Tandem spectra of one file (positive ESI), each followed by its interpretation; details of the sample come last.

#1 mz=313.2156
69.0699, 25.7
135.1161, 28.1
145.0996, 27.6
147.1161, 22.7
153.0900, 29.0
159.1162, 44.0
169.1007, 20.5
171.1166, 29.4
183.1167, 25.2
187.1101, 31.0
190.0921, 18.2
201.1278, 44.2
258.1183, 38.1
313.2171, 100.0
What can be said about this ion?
Ion formula C21H29O2+; adduct and structure open. Confidence 0.98. RT = 4.8 min.
Structure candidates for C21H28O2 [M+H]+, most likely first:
- dydrogesterone, CC(=O)C1CCC2C3C=CC4=CC(=O)CCC4(C)C3CCC12C (0.24)
- other (0.76)
Assigned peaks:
- 69.0699: C5H9+
- 135.1161: C10H15+
- 147.1161: C11H15+
- 153.0900: C9H13O2+
- 159.1162: C12H15+
- 169.1007: C13H13+
- 171.1166: C13H15+
- 183.1167: C14H15+
- 201.1278: C14H17O+
- 313.2171: C21H29O2+ (precursor)

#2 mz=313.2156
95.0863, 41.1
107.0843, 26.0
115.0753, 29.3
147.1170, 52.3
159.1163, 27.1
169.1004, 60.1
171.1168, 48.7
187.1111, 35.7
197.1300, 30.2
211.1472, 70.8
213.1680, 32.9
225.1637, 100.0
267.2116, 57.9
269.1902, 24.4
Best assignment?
Ion formula C21H29O2+; adduct and structure open. Likely class: Prenol lipids. Confidence 1.00. RT = 5.6 min.
Assigned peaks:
- 95.0863: C7H11+
- 115.0753: C6H11O2+
- 147.1170: C11H15+
- 159.1163: C12H15+
- 169.1004: C13H13+
- 171.1168: C13H15+
- 187.1111: C13H15O+
- 211.1472: C16H19+
- 225.1637: C17H21+
- 267.2116: C20H27+
- 269.1902: C19H25O+

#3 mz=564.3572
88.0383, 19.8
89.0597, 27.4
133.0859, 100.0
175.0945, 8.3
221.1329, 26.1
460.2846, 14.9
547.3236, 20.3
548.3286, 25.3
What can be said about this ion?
Ion formula C24H54NO13+; adduct and structure open. Likely class: Organooxygen compounds. Confidence 0.94. RT = 3.9 min.
Assigned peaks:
- 89.0597: C4H9O2+
- 133.0859: C6H13O3+
- 221.1329: C17H17+
- 548.3286: C23H50NO13+

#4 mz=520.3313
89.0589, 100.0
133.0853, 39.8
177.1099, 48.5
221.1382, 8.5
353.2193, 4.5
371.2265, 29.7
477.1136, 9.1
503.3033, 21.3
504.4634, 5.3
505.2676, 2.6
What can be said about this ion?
Best structure, with high confidence: undecaethylene glycol, OCCOCCOCCOCCOCCOCCOCCOCCOCCOCCOCCO (C22H46O12, [M+NH4]+). Likely class: Organooxygen compounds. Confidence 0.92. RT = 1.8 min.
Structure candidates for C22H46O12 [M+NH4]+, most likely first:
- undecaethylene glycol, OCCOCCOCCOCCOCCOCCOCCOCCOCCOCCOCCO (0.92)
- other (0.08)
Assigned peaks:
- 89.0589: C4H9O2+ (piece *CCOCCO)
- 133.0853: C6H13O3+ (piece *CCOCCOCCO)
- 221.1382: C10H21O5+ (piece *CCOCCOCCOCCOCCO)
- 371.2265: C16H35O9+ (piece *OCCOCCOCCOCCOCCOCCOCCOCCO)
- 503.3033: C22H47O12+

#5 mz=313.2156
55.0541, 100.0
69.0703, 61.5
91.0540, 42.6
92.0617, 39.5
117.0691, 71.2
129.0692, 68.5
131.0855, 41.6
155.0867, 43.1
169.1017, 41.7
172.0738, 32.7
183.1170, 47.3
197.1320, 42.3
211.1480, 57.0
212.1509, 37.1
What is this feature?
Ion formula C21H29O2+; adduct and structure open. Confidence 1.00. RT = 5.5 min.
Assigned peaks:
- 55.0541: C4H7+
- 69.0703: C5H9+
- 91.0540: C7H7+
- 92.0617: C7H8+•
- 117.0691: C9H9+
- 129.0692: C10H9+
- 131.0855: C10H11+
- 169.1017: C13H13+
- 183.1170: C14H15+
- 197.1320: C15H17+
- 211.1480: C16H19+

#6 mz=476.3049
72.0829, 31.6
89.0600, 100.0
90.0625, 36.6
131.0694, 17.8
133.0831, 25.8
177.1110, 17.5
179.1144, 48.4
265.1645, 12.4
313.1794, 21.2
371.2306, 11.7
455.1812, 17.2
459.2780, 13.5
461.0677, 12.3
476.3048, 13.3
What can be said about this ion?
Ion formula C20H46NO11+; adduct and structure open. Confidence 0.93. RT = 4.5 min.
Assigned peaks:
- 89.0600: C4H9O2+
- 131.0694: C6H11O3+
- 177.1110: C8H17O4+
- 371.2306: C19H33NO6+•
- 459.2780: C20H43O11+
- 476.3048: C20H46NO11+ (precursor)

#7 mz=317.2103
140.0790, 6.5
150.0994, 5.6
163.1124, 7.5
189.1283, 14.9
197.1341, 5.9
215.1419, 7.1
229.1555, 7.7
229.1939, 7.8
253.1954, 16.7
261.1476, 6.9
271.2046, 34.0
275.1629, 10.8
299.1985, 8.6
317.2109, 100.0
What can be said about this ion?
Ion formula C20H29O3+; adduct and structure open. Confidence 1.00. RT = 5.5 min.
Assigned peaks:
- 163.1124: C11H15O+
- 189.1283: C13H17O+
- 215.1419: C15H19O+
- 229.1939: C17H25+
- 253.1954: C19H25+
- 261.1476: C16H21O3+
- 271.2046: C19H27O+
- 275.1629: C17H23O3+
- 299.1985: C20H27O2+
- 317.2109: C20H29O3+ (precursor)

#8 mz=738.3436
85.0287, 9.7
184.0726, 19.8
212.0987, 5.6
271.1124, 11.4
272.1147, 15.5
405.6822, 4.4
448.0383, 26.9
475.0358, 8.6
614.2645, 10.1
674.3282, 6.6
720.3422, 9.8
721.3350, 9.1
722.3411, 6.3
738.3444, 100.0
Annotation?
Formula C40H44FN7O6 ([M+H]+), rings plus double bonds: 22. No structure assigned. RT = 4.1 min.
Assigned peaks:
- 85.0287: C4H5O2+
- 674.3282: C39H41FN7O3+
- 721.3350: C40H44FN7O5+•
- 738.3444: C40H45FN7O6+ (precursor)

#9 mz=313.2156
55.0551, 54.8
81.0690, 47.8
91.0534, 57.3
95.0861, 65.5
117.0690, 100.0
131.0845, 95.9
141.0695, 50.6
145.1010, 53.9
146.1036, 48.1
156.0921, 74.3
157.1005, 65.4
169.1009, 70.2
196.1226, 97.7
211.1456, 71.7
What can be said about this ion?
Ion formula C21H29O2+; adduct and structure open. Confidence 0.99. RT = 5.4 min.
Assigned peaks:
- 55.0551: C4H7+
- 81.0690: C6H9+
- 91.0534: C7H7+
- 95.0861: C7H11+
- 117.0690: C9H9+
- 131.0845: C10H11+
- 141.0695: C11H9+
- 145.1010: C11H13+
- 156.0921: C12H12+•
- 157.1005: C12H13+
- 169.1009: C13H13+

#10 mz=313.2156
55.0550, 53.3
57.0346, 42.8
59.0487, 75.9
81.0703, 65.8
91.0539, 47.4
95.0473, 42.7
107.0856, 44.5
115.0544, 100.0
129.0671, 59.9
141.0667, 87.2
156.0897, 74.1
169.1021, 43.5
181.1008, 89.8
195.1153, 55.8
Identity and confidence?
Ion formula C21H29O2+; adduct and structure open. Confidence 0.93. RT = 5.5 min.
Assigned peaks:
- 55.0550: C4H7+
- 59.0487: C3H7O+
- 81.0703: C6H9+
- 91.0539: C7H7+
- 107.0856: C8H11+
- 115.0544: C9H7+
- 181.1008: C14H13+
- 195.1153: C15H15+

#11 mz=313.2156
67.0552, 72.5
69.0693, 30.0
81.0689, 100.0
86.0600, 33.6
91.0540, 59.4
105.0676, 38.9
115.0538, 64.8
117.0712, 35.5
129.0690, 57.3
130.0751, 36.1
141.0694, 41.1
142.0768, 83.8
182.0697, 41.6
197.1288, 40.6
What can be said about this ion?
Ion formula C21H29O2+; adduct and structure open. Confidence 0.92. RT = 4.9 min.
Assigned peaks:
- 69.0693: C5H9+
- 81.0689: C6H9+
- 91.0540: C7H7+
- 115.0538: C9H7+
- 129.0690: C10H9+
- 141.0694: C11H9+
- 142.0768: C11H10+•

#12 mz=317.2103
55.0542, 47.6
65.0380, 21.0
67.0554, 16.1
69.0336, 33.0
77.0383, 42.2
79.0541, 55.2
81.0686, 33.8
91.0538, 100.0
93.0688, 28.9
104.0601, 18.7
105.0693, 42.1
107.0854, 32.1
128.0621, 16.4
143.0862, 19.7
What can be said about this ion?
Ion formula C20H29O3+; adduct and structure open. Confidence 1.00. RT = 5.5 min.
Structure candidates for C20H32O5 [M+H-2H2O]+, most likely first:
- PGI2, CCCCCC(O)C=CC1C(O)CC2OC(=CCCCC(=O)O)CC21 (0.16)
- other (0.84)
Assigned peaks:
- 55.0542: C4H7+
- 65.0380: C5H5+
- 69.0336: C4H5O+
- 77.0383: C6H5+
- 79.0541: C6H7+
- 91.0538: C7H7+
- 93.0688: C7H9+
- 105.0693: C8H9+
- 107.0854: C8H11+
- 128.0621: C10H8+•
- 143.0862: C11H11+

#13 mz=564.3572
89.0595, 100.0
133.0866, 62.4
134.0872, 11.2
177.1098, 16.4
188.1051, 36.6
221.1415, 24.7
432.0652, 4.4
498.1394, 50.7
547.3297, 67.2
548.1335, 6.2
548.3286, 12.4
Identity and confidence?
Ion formula C24H54NO13+; adduct and structure open. Confidence 0.96. RT = 3.7 min.
Assigned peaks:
- 89.0595: C4H9O2+
- 133.0866: C6H13O3+
- 221.1415: C13H19NO2+•
- 547.3297: C24H51O13+
- 548.3286: C23H50NO13+

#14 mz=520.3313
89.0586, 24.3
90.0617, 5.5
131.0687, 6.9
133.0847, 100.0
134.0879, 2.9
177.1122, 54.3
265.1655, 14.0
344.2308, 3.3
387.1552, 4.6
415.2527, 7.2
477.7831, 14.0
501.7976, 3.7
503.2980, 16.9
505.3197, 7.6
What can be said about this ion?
Best structure, with high confidence: undecaethylene glycol, OCCOCCOCCOCCOCCOCCOCCOCCOCCOCCOCCO (C22H46O12, [M+NH4]+). Likely class: Organooxygen compounds. Confidence 0.90. RT = 3.2 min.
Structure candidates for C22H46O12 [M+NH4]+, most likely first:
- undecaethylene glycol, OCCOCCOCCOCCOCCOCCOCCOCCOCCOCCOCCO (0.90)
- other (0.10)
Assigned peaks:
- 89.0586: C4H9O2+ (piece *CCOCCO)
- 133.0847: C6H13O3+ (piece *CCOCCOCCO)
- 177.1122: C8H17O4+ (piece *CCOCCOCCOCCO)
- 265.1655: C12H25O6+ (piece *CCOCCOCCOCCOCCOCCO)
- 415.2527: C18H39O10+ (piece *OCCOCCOCCOCCOCCOCCOCCOCCOCCO)

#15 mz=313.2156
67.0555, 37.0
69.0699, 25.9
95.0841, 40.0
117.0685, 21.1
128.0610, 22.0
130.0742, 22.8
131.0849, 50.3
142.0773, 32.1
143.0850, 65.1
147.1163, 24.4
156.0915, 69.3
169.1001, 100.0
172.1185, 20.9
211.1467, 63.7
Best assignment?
Ion formula C21H29O2+; adduct and structure open. Confidence 1.00. RT = 5.3 min.
Assigned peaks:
- 69.0699: C5H9+
- 128.0610: C10H8+•
- 131.0849: C10H11+
- 142.0773: C11H10+•
- 143.0850: C11H11+
- 147.1163: C11H15+
- 169.1001: C13H13+
- 211.1467: C16H19+

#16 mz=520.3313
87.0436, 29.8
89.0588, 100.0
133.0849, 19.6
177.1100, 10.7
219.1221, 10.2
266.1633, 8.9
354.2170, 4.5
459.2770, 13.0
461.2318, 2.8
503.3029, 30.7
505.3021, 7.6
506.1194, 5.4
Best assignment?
Best structure, with high confidence: undecaethylene glycol, OCCOCCOCCOCCOCCOCCOCCOCCOCCOCCOCCO (C22H46O12, [M+NH4]+). Likely class: Organooxygen compounds. Confidence 0.91. RT = 4.1 min.
Structure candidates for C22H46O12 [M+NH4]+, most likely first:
- undecaethylene glycol, OCCOCCOCCOCCOCCOCCOCCOCCOCCOCCOCCO (0.91)
- other (0.09)
Assigned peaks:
- 87.0436: C4H7O2+
- 89.0588: C4H9O2+ (piece *CCOCCO)
- 133.0849: C6H13O3+ (piece *CCOCCOCCO)
- 219.1221: C10H19O5+
- 459.2770: C20H43O11+ (piece *OCCOCCOCCOCCOCCOCCOCCOCCOCCOCCO)
- 503.3029: C22H47O12+

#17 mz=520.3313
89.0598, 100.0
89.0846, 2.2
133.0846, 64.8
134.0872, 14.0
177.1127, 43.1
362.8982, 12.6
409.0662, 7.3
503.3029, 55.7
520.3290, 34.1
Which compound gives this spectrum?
Best structure, with high confidence: undecaethylene glycol, OCCOCCOCCOCCOCCOCCOCCOCCOCCOCCOCCO (C22H46O12, [M+NH4]+). Likely class: Organooxygen compounds. Confidence 0.93. RT = 3.6 min.
Structure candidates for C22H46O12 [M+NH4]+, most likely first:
- undecaethylene glycol, OCCOCCOCCOCCOCCOCCOCCOCCOCCOCCOCCO (0.93)
- other (0.07)
Assigned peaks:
- 89.0598: C4H9O2+ (piece *CCOCCO)
- 177.1127: C8H17O4+ (piece *CCOCCOCCOCCO)
- 503.3029: C22H47O12+
- 520.3290: C22H50NO12+ (precursor)

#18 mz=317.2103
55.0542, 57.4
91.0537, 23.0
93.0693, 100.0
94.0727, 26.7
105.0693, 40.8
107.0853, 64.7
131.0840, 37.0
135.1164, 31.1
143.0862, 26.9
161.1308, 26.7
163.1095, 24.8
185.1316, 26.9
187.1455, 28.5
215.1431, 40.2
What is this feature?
Ion formula C20H29O3+; adduct and structure open. Confidence 1.00. RT = 5.5 min.
Assigned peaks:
- 55.0542: C4H7+
- 91.0537: C7H7+
- 93.0693: C7H9+
- 105.0693: C8H9+
- 107.0853: C8H11+
- 135.1164: C10H15+
- 143.0862: C11H11+
- 185.1316: C14H17+
- 215.1431: C15H19O+

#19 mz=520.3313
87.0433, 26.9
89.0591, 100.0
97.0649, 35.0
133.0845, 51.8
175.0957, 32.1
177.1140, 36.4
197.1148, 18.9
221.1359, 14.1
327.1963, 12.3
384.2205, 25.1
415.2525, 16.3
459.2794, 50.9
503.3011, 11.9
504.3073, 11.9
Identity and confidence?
Ion formula C22H50NO12+; adduct and structure open. Likely class: Organooxygen compounds. Confidence 0.96. RT = 4.5 min.
Assigned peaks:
- 87.0433: C4H7O2+
- 89.0591: C4H9O2+
- 97.0649: C6H9O+
- 175.0957: C8H15O4+
- 177.1140: C11H15NO+•
- 415.2525: C18H39O10+
- 459.2794: C20H43O11+

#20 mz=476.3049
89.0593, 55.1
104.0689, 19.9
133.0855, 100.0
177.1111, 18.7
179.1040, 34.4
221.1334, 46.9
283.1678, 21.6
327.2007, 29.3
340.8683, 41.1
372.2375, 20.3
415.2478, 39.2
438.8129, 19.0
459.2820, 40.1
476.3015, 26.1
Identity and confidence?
Ion formula C20H46NO11+; adduct and structure open. Confidence 0.91. RT = 3.6 min.
Assigned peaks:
- 89.0593: C4H9O2+
- 133.0855: C6H13O3+
- 177.1111: C8H17O4+
- 221.1334: C17H17+
- 327.2007: C14H31O8+
- 372.2375: C19H34NO6+
- 459.2820: C20H43O11+
- 476.3015: C20H46NO11+ (precursor)

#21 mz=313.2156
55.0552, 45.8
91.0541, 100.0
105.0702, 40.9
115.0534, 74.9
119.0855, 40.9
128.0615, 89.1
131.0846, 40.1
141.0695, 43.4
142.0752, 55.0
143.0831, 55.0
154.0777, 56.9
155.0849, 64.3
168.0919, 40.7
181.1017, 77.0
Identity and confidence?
Ion formula C21H29O2+; adduct and structure open. Confidence 0.99. RT = 5.5 min.
Assigned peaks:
- 91.0541: C7H7+
- 105.0702: C8H9+
- 115.0534: C9H7+
- 119.0855: C9H11+
- 128.0615: C10H8+•
- 131.0846: C10H11+
- 141.0695: C11H9+
- 154.0777: C12H10+•
- 155.0849: C12H11+
- 181.1017: C14H13+

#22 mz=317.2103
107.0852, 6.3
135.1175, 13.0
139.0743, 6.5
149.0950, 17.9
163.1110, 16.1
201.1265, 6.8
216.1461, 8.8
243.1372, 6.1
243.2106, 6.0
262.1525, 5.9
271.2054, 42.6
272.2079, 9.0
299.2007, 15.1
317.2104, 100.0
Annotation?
Ion formula C20H29O3+; adduct and structure open. Confidence 1.00. RT = 5.5 min.
Assigned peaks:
- 107.0852: C8H11+
- 135.1175: C10H15+
- 139.0743: C8H11O2+
- 149.0950: C10H13O+
- 163.1110: C11H15O+
- 201.1265: C14H17O+
- 243.1372: C16H19O2+
- 243.2106: C18H27+
- 271.2054: C19H27O+
- 299.2007: C20H27O2+
- 317.2104: C20H29O3+ (precursor)

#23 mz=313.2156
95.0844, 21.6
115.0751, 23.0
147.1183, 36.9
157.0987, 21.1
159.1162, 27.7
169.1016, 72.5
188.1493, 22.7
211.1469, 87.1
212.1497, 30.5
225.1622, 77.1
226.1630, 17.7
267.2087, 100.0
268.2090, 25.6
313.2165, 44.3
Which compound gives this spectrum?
Ion formula C21H29O2+; adduct and structure open. Likely class: Prenol lipids. Confidence 1.00. RT = 5.3 min.
Assigned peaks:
- 95.0844: C7H11+
- 115.0751: C6H11O2+
- 159.1162: C12H15+
- 169.1016: C13H13+
- 211.1469: C16H19+
- 225.1622: C17H21+
- 267.2087: C20H27+
- 313.2165: C21H29O2+ (precursor)

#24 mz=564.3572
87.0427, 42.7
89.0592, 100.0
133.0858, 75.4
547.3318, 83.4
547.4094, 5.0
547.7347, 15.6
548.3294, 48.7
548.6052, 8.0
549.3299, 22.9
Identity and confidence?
Ion formula C24H54NO13+; adduct and structure open. Likely class: Organooxygen compounds. Confidence 1.00. RT = 2.8 min.
Assigned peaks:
- 89.0592: C4H9O2+
- 133.0858: C6H13O3+
- 547.3318: C24H51O13+
- 548.3294: C23H50NO13+

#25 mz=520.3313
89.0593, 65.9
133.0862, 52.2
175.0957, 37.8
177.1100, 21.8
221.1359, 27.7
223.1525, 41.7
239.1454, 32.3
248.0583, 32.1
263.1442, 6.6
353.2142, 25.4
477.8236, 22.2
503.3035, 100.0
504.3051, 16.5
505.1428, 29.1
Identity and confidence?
Best structure, with high confidence: undecaethylene glycol, OCCOCCOCCOCCOCCOCCOCCOCCOCCOCCOCCO (C22H46O12, [M+NH4]+). Confidence 0.94. RT = 3.1 min.
Structure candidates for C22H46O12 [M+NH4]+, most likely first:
- undecaethylene glycol, OCCOCCOCCOCCOCCOCCOCCOCCOCCOCCOCCO (0.94)
- other (0.06)
Assigned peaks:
- 89.0593: C4H9O2+ (piece *CCOCCO)
- 133.0862: C6H13O3+ (piece *CCOCCOCCO)
- 175.0957: C8H15O4+
- 223.1525: C10H23O5+ (piece *CCOCCOCCOCCOCCO)
- 263.1442: C19H19O+
- 503.3035: C22H47O12+

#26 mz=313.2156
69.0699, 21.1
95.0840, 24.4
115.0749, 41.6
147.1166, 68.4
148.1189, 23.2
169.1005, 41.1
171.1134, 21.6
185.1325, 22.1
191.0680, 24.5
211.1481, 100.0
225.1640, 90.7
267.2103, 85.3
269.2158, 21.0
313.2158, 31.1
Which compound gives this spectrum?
Ion formula C21H29O2+; adduct and structure open. Likely class: Prenol lipids. Confidence 1.00. RT = 5.5 min.
Assigned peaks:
- 69.0699: C5H9+
- 115.0749: C6H11O2+
- 147.1166: C11H15+
- 169.1005: C13H13+
- 185.1325: C14H17+
- 211.1481: C16H19+
- 225.1640: C17H21+
- 267.2103: C20H27+
- 313.2158: C21H29O2+ (precursor)

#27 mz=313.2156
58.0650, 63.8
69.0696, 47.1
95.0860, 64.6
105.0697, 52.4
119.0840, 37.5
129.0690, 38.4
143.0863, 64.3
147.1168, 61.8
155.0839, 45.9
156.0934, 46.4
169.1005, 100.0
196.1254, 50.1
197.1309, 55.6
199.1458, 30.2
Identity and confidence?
Ion formula C21H29O2+; adduct and structure open. Confidence 1.00. RT = 5.4 min.
Assigned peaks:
- 69.0696: C5H9+
- 95.0860: C7H11+
- 105.0697: C8H9+
- 129.0690: C10H9+
- 143.0863: C11H11+
- 147.1168: C11H15+
- 156.0934: C12H12+•
- 169.1005: C13H13+
- 196.1254: C15H16+•

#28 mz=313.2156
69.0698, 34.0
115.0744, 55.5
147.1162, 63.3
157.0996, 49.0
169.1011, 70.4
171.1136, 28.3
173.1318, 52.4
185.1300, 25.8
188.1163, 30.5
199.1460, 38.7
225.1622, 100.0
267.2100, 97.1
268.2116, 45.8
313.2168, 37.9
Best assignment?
Ion formula C21H29O2+; adduct and structure open. Likely class: Prenol lipids. Confidence 1.00. RT = 5.5 min.
Assigned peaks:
- 69.0698: C5H9+
- 115.0744: C6H11O2+
- 147.1162: C11H15+
- 169.1011: C13H13+
- 173.1318: C13H17+
- 225.1622: C17H21+
- 267.2100: C20H27+
- 313.2168: C21H29O2+ (precursor)

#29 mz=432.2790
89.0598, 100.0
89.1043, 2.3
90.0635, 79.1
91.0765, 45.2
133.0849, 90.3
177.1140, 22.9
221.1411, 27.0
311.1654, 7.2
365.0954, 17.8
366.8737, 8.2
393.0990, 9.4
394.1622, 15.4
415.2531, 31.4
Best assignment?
Ion formula C18H42NO10+; adduct and structure open. Confidence 0.91. RT = 4.5 min.
Assigned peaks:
- 89.0598: C4H9O2+
- 133.0849: C6H13O3+
- 177.1140: C11H15NO+•
- 221.1411: C13H19NO2+•
- 415.2531: C18H39O10+

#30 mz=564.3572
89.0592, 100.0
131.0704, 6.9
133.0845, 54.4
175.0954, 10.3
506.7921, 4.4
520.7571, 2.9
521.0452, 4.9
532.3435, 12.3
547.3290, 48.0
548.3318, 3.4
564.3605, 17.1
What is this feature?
Best structure, with high confidence: dodecaethylene glycol, OCCOCCOCCOCCOCCOCCOCCOCCOCCOCCOCCOCCO (C24H50O13, [M+NH4]+). Likely class: Organooxygen compounds. Confidence 0.93. RT = 2.3 min.
Structure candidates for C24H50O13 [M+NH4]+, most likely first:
- dodecaethylene glycol, OCCOCCOCCOCCOCCOCCOCCOCCOCCOCCOCCOCCO (0.93)
- other (0.07)
Assigned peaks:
- 89.0592: C4H9O2+ (piece *CCOCCO)
- 131.0704: C6H11O3+
- 175.0954: C8H15O4+
- 547.3290: C24H51O13+
- 564.3605: C24H54NO13+ (precursor)

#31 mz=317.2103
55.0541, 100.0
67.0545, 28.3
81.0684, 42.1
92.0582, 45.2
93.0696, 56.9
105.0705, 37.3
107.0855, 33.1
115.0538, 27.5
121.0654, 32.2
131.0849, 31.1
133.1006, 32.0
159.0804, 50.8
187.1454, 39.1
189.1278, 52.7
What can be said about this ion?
Ion C20H29O3+, likely [M+H]+ of C20H28O3; structure open. Confidence 0.91. RT = 5.4 min.
Structure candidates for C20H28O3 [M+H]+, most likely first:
- Pisiferic acid, CC(C)c1cc2c(cc1O)C1(C(=O)O)CCCC(C)(C)C1CC2 (0.15)
- 4beta-Carboxy-19-nortotarol, CC(C)c1c(O)ccc2c1CCC1C(C)(C(=O)O)CCCC21C (0.11)
- 12-Hydroxydehydroabietic Acid, CC(C)c1cc2c(cc1O)C1(C)CCCC(C)(C(=O)O)C1CC2 (0.05)
- seco-Hinokiol, C=C(C)C1CCc2cc(C(C)C)c(O)cc2C1(C)CCC(=O)O (0.05)
- CC(C)c1ccc2c(c1)C(O)CC1C(C)(C(=O)O)CCCC21C (0.04)
- other (0.60)
Assigned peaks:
- 55.0541: C4H7+
- 67.0545: C5H7+
- 93.0696: C7H9+
- 105.0705: C8H9+
- 107.0855: C8H11+
- 115.0538: C9H7+
- 121.0654: C8H9O+
- 131.0849: C10H11+
- 133.1006: C10H13+
- 159.0804: C11H11O+
- 189.1278: C13H17O+

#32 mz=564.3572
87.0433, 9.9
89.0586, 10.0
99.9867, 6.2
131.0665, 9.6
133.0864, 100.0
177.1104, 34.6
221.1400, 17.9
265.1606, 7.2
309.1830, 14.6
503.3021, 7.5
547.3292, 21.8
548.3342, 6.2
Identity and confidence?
dodecaethylene glycol, OCCOCCOCCOCCOCCOCCOCCOCCOCCOCCOCCOCCO or a close isomer (C24H50O13, [M+NH4]+). Likely class: Organooxygen compounds. Confidence 0.93. RT = 1.9 min.
Structure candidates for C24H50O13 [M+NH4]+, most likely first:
- dodecaethylene glycol, OCCOCCOCCOCCOCCOCCOCCOCCOCCOCCOCCOCCO (0.44)
- other (0.56)
Assigned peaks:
- 87.0433: C4H7O2+
- 89.0586: C4H9O2+
- 133.0864: C6H13O3+
- 221.1400: C13H19NO2+•
- 309.1830: C21H25O2+
- 547.3292: C24H51O13+

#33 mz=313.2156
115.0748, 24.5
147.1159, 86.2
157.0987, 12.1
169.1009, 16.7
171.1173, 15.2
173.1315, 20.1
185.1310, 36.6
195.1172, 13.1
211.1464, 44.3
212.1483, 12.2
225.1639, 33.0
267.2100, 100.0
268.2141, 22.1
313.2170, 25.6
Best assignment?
Ion formula C21H29O2+; adduct and structure open. Confidence 1.00. RT = 5.5 min.
Assigned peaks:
- 115.0748: C6H11O2+
- 147.1159: C11H15+
- 169.1009: C13H13+
- 171.1173: C13H15+
- 173.1315: C13H17+
- 185.1310: C14H17+
- 195.1172: C15H15+
- 225.1639: C17H21+
- 267.2100: C20H27+
- 313.2170: C21H29O2+ (precursor)

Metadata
Organism or sample type: Tolypocladium inflatum
Mass spectrometer: 6545 Q-TOF LC/MS
Preparation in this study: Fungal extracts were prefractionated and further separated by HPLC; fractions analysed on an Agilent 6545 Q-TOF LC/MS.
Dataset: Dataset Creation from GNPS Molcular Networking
